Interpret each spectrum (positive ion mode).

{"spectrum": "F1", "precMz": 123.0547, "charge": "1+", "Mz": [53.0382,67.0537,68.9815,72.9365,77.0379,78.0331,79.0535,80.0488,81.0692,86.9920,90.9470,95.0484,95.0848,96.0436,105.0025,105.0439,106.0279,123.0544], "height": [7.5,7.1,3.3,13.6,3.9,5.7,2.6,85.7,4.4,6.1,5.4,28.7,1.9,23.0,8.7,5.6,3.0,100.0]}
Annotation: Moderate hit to Nicotinamide, C(N)(=O)c1cccnc1; C6H6N2O as [M+H]+. The formula is firmer than the structure. Could also be Isonicotinamide (NC(=O)c1ccncc1). Compound class: Organoheterocyclic compounds / Pyridines and derivatives. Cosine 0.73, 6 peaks. It comes off at 3.7 min.
Peak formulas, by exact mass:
53.0382 C4H5+ (loss of C2H2N2O)
78.0331 C5H4N+ (loss of CH3NO)
80.0488 C5H6N+ (loss of HNCO)
96.0436 C5H6NO+ (loss of HCN)
105.0439 C6H5N2+ (loss of H2O)
106.0279 C6H4NO+ (loss of NH3)
123.0544 precursor

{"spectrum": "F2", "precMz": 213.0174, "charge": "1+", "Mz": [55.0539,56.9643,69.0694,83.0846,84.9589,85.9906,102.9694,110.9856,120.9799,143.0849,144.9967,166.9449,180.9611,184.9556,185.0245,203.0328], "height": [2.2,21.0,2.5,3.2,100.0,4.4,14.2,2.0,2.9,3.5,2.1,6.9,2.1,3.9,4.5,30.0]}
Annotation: Not annotated. It comes off at 3.6 min.

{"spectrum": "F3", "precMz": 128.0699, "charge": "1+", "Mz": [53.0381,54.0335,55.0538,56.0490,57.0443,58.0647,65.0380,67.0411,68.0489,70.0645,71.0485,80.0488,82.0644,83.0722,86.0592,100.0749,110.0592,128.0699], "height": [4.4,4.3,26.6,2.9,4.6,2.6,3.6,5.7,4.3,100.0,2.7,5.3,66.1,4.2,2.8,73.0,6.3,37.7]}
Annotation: The ion is C6H10NO2+. May be an in-source fragment. Estimated probability 0.99. It comes off at 3.6 min.
Peak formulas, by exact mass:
53.0381 C4H5+ (loss of C2H5NO2)
54.0335 C3H4N+ (loss of C3H6O2)
55.0538 C4H7+ (loss of C2H3NO2)
68.0489 C4H6N+ (loss of C2H4O2)
70.0645 C4H8N+ (loss of C2H2O2)
80.0488 C5H6N+ (loss of CH4O2)
82.0644 C5H8N+ (loss of CH2O2)
100.0749 C5H10NO+ (loss of CO)
110.0592 C6H8NO+ (loss of H2O)
128.0699 precursor

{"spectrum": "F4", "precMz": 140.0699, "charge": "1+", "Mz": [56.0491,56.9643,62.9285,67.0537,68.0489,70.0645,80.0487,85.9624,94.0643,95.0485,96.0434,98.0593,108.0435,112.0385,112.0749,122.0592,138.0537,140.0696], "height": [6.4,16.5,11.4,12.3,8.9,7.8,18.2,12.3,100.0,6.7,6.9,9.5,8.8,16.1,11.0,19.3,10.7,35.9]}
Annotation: The ion is C7H10NO2+. Estimated probability 1.00. It comes off at 3.6 min.
Peak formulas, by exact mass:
56.0491 C3H6N+ (loss of C4H4O2)
67.0537 C5H7+ (loss of C2H3NO2)
68.0489 C4H6N+ (loss of C3H4O2)
70.0645 C4H8N+ (loss of C3H2O2)
80.0487 C5H6N+ (loss of C2H4O2)
94.0643 C6H8N+ (loss of CH2O2)
95.0485 C6H7O+ (loss of CH3NO)
96.0434 C5H6NO+ (loss of C2H4O)
98.0593 C5H8NO+ (loss of C2H2O)
108.0435 C6H6NO+ (loss of CH4O)
112.0385 C5H6NO2+ (loss of C2H4)
112.0749 C6H10NO+ (loss of CO)
122.0592 C7H8NO+ (loss of H2O)
140.0696 precursor
Possible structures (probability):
7% deferiprone, Cc1c(O)c(=O)ccn1C as [M+H]+
6% 5-(hydroxymethyl)-1-methylpyrrole-2-carbaldehyde, Cn1c(C=O)ccc1CO as [M+H]+
3% 1,4-dimethylpyridin-1-ium-2,3-diol, Cc1cc[n+](C)c(O)c1O as [M+H]+
84% other

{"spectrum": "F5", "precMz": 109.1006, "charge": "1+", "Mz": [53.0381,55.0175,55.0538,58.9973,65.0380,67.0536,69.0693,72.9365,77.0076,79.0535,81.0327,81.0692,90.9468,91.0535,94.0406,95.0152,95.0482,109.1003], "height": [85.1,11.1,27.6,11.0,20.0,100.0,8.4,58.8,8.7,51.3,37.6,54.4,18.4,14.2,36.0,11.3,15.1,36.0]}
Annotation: The ion is C8H13+. May be an in-source fragment. Estimated probability 0.99. It comes off at 3.7 min.
Peak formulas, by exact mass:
53.0381 C4H5+ (loss of C4H8)
55.0538 C4H7+ (loss of C4H6)
65.0380 C5H5+ (loss of C3H8)
67.0536 C5H7+ (loss of C3H6)
69.0693 C5H9+ (loss of C3H4)
79.0535 C6H7+ (loss of C2H6)
81.0692 C6H9+ (loss of C2H4)
109.1003 precursor

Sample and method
Species: Homo sapiens
MS platform: Orbitrap Fusion Lumos
Preparation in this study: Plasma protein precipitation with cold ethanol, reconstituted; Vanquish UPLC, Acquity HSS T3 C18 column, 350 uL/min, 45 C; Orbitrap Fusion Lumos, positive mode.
Sample metadata: extract: cold ethanol protein precipitation; material: plasma (NIST SRM 1950); method: C18 HSS T3, positive mode
Study: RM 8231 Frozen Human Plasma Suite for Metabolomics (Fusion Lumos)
